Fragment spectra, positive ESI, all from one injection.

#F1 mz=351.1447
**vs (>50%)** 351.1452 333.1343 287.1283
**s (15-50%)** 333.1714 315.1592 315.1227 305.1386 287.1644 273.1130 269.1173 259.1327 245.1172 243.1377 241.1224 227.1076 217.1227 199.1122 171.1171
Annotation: The ion is C18H23O7+. Elutes at 5.3 min.
Fragment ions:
- 351.1452: C18H23O7+ precursor
- 333.1343: C18H21O6+ (H2O lost)
- 315.1227: C18H19O5+ (2 H2O lost)
- 305.1386: C17H21O5+ (CH2O2 lost)
- 287.1283: C17H19O4+ (CH2O2 + H2O lost)
- 273.1130: C16H17O4+ (C2H6O3 lost)
- 269.1173: C17H17O3+ (CH6O4 lost)
- 259.1327: C16H19O3+ (C2H4O4 lost)
- 245.1172: C15H17O3+ (C3H6O4 lost)
- 243.1377: C16H19O2+ (C2H4O5 lost)
- 241.1224: C16H17O2+ (C2H6O5 lost)
- 227.1076: C15H15O2+ (C3H8O5 lost)
- 217.1227: C14H17O2+ (C4H6O5 lost)
- 199.1122: C14H15O+ (C4H8O6 lost)
- 171.1171: C13H15+ (C5H8O7 lost)

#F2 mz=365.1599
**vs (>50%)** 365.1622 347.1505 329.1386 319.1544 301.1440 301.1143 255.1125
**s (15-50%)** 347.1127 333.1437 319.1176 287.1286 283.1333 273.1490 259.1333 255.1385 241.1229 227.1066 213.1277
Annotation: Likely formula C19H24O7 ([M+H]+, ion C19H25O7+). Elutes at 5.3 min.
Fragment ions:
- 365.1622: C19H25O7+ precursor
- 347.1505: C19H23O6+ (H2O lost)
- 329.1386: C19H21O5+ (2 H2O lost)
- 319.1544: C18H23O5+ (CH2O2 lost)
- 319.1176: C17H19O6+ (C2H6O lost)
- 301.1440: C18H21O4+ (CH2O2 + H2O lost)
- 287.1286: C17H19O4+ (C2H6O3 lost)
- 283.1333: C18H19O3+ (CH6O4 lost)
- 273.1490: C17H21O3+ (C2H4O4 lost)
- 259.1333: C16H19O3+ (C3H6O4 lost)
- 255.1385: C17H19O2+ (C2H6O5 lost)
- 241.1229: C16H17O2+ (C3H8O5 lost)
- 227.1066: C15H15O2+ (C4H10O5 lost)
- 213.1277: C15H17O+ (C4H8O6 lost)

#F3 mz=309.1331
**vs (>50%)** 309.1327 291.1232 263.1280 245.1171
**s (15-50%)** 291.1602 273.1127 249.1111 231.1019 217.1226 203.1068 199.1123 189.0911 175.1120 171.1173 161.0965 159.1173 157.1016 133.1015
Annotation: The ion is C16H21O6+. Elutes at 5.3 min.
Fragment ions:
- 309.1327: C16H21O6+ precursor
- 291.1232: C16H19O5+ (H2O lost)
- 273.1127: C16H17O4+ (2 H2O lost)
- 263.1280: C15H19O4+ (CH2O2 lost)
- 245.1171: C15H17O3+ (CH2O2 + H2O lost)
- 231.1019: C14H15O3+ (C2H6O3 lost)
- 217.1226: C14H17O2+ (C2H4O4 lost)
- 203.1068: C13H15O2+ (C3H6O4 lost)
- 199.1123: C14H15O+ (C2H6O5 lost)
- 189.0911: C12H13O2+ (C4H8O4 lost)
- 175.1120: C12H15O+ (C4H6O5 lost)
- 171.1173: C13H15+ (C3H6O6 lost)
- 161.0965: C11H13O+ (C5H8O5 lost)
- 159.1173: C12H15+ (C4H6O6 lost)
- 157.1016: C12H13+ (C4H8O6 lost)
- 133.1015: C10H13+ (C6H8O6 lost)

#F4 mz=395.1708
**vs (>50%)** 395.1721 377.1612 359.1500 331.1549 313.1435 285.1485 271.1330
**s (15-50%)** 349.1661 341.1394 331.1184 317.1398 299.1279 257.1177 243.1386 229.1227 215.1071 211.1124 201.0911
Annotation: Likely formula C20H26O8 ([M+H]+, ion C20H27O8+). Likely class: Prenol lipids. Elutes at 5.3 min.
Fragment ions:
- 395.1721: C20H27O8+ precursor
- 377.1612: C20H25O7+ (H2O lost)
- 359.1500: C20H23O6+ (2 H2O lost)
- 349.1661: C19H25O6+ (CH2O2 lost)
- 341.1394: C20H21O5+ (3 H2O lost)
- 331.1549: C19H23O5+ (CH2O2 + H2O lost)
- 331.1184: C18H19O6+ (C2H8O2 lost)
- 317.1398: C18H21O5+ (C2H6O3 lost)
- 313.1435: C19H21O4+ (CH6O4 lost)
- 299.1279: C18H19O4+ (C2H8O4 lost)
- 285.1485: C18H21O3+ (C2H6O5 lost)
- 271.1330: C17H19O3+ (C3H8O5 lost)
- 257.1177: C16H17O3+ (C4H10O5 lost)
- 243.1386: C16H19O2+ (C4H8O6 lost)
- 229.1227: C15H17O2+ (C5H10O6 lost)
- 215.1071: C14H15O2+ (C6H12O6 lost)
- 211.1124: C15H15O+ (C5H12O7 lost)
- 201.0911: C13H13O2+ (C7H14O6 lost)

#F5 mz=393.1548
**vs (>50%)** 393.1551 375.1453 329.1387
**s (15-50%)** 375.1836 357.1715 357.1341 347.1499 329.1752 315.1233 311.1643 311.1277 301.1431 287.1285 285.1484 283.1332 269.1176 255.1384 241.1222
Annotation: The ion is C20H25O8+. Elutes at 5.3 min.
Fragment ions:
- 393.1551: C20H25O8+ precursor
- 375.1453: C20H23O7+ (H2O lost)
- 357.1341: C20H21O6+ (2 H2O lost)
- 347.1499: C19H23O6+ (CH2O2 lost)
- 329.1387: C19H21O5+ (CH2O2 + H2O lost)
- 315.1233: C18H19O5+ (C2H6O3 lost)
- 311.1277: C19H19O4+ (CH6O4 lost)
- 301.1431: C18H21O4+ (C2H4O4 lost)
- 287.1285: C17H19O4+ (C3H6O4 lost)
- 285.1484: C18H21O3+ (C2H4O5 lost)
- 283.1332: C18H19O3+ (C2H6O5 lost)
- 269.1176: C17H17O3+ (C3H8O5 lost)
- 255.1384: C17H19O2+ (C3H6O6 lost)
- 241.1222: C16H17O2+ (C4H8O6 lost)

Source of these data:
Source given for the study: environmental samples
MS platform: Q-Exactive
Preparation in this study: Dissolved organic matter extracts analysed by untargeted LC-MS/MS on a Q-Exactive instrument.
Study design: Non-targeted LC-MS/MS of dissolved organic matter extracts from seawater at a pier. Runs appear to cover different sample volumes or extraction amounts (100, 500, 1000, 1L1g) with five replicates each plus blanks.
Method: Q-Exactive LC-MS/MS
Material: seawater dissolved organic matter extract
Data set: DOM Scripps Pier - 02162016
